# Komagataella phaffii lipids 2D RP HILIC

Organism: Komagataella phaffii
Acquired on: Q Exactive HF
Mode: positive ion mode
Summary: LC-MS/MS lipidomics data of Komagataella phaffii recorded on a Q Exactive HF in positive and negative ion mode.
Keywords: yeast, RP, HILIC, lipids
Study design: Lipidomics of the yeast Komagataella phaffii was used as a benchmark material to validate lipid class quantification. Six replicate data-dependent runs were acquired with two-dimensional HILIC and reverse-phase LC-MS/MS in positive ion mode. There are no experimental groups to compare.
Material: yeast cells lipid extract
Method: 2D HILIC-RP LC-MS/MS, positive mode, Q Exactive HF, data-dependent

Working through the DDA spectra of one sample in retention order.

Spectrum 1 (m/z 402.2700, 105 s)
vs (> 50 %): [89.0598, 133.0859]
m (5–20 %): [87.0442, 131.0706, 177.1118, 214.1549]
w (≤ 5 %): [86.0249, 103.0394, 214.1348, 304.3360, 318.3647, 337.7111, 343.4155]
C17H40NO9+; most likely C17H36O9 as [M+NH4]+. No structure assigned. (p = 0.97).
Possible structures for C17H36O9 [M+NH4]+ (probability): COCCOCCOCCOCCOCCOCCOCCOCCO: 0.23; OCCOCCOCCOCCCOCCOCCOCCOCCO (in silico): 0.06; OCCOCCOCCCOCCOCCOCCOCCOCCO (in silico): 0.03; something else: 0.68

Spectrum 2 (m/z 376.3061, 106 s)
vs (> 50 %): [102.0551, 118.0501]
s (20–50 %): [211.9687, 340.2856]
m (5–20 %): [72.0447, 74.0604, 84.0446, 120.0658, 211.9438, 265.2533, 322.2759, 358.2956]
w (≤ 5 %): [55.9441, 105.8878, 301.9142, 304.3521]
C20H42NO5+; most likely C20H41NO5 as [M+H]+. No structure assigned. (p = 0.89)

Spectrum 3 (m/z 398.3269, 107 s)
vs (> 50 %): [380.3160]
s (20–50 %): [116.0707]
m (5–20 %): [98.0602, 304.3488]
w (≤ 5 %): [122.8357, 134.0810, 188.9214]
The ion is C23H44NO4+. (p = 1.00)

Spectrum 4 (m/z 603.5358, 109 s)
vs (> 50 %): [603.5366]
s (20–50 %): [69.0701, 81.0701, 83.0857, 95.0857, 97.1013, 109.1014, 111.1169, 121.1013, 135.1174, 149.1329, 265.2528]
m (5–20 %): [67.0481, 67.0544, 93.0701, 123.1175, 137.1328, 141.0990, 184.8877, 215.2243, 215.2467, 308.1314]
The ion is C39H71O4+. (p = 1.00)

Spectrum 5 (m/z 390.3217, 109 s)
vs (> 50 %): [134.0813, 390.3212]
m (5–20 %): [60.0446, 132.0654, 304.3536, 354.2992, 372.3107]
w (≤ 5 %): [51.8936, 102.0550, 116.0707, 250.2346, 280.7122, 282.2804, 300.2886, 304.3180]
C21H44NO5+; most likely C21H43NO5 as [M+H]+. No structure assigned. (p = 0.88)

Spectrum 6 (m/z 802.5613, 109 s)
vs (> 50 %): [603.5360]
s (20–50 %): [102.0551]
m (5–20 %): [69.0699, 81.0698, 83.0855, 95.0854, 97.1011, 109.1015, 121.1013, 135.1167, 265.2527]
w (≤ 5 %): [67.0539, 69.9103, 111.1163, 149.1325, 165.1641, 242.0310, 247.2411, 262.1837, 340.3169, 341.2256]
C43H81NO10P+; most likely C43H80NO10P as [M+H]+. No structure assigned. Likely class: Glycerophospholipids. (p = 0.96).
Possible structures for C43H80NO10P [M+H]+ (probability): CCCCCCCCC=CCCCCCCCC(=O)OCC(COP(=O)(O)OC(C)C(N)C(=O)O)OC(=O)CCCCCCCC=CCCCCCCCC: 0.14; CCCCCCCCC=CCCCCCCCC(=O)OCC(COP(=O)(O)OCCNCC(=O)O)OC(=O)CCCCCCCC=CCCCCCCCC (in silico): 0.09; CCCCCCCCC=CCCCCCCCC(=O)OCC(COP(=O)(O)OCC(N)C(=O)OC)OC(=O)CCCCCCCC=CCCCCCCCC: 0.04; something else: 0.73

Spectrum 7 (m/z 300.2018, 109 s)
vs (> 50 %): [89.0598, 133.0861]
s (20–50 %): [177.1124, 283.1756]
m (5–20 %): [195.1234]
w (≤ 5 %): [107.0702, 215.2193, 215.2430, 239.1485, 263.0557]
[M+NH4]+ of C12H26O7: Hexaethylene glycol, OCCOCCOCCOCCOCCOCCO. (p = 0.94).
Possible structures for C12H26O7 [M+NH4]+ (probability): Hexaethylene glycol, OCCOCCOCCOCCOCCOCCO: 0.94; something else: 0.06

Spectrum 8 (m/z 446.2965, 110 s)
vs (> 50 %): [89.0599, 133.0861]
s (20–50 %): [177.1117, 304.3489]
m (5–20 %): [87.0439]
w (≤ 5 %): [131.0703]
C19H44NO10+; most likely C19H40O10 as [M+NH4]+. No structure assigned. (p = 0.97).
Possible structures for C19H40O10 [M+NH4]+ (probability): CC(O)COCCOCCOCCOCCOCCOCCOCCOCCO: 0.27; CC(CO)OCCOCCOCCOCCOCCOCCOCCOCCO (in silico): 0.09; nonaethylene glycol monomethyl ether, COCCOCCOCCOCCOCCOCCOCCOCCOCCO: 0.07; OCCCOCCOCCOCCOCCOCCOCCOCCOCCO (in silico): 0.04; something else: 0.53
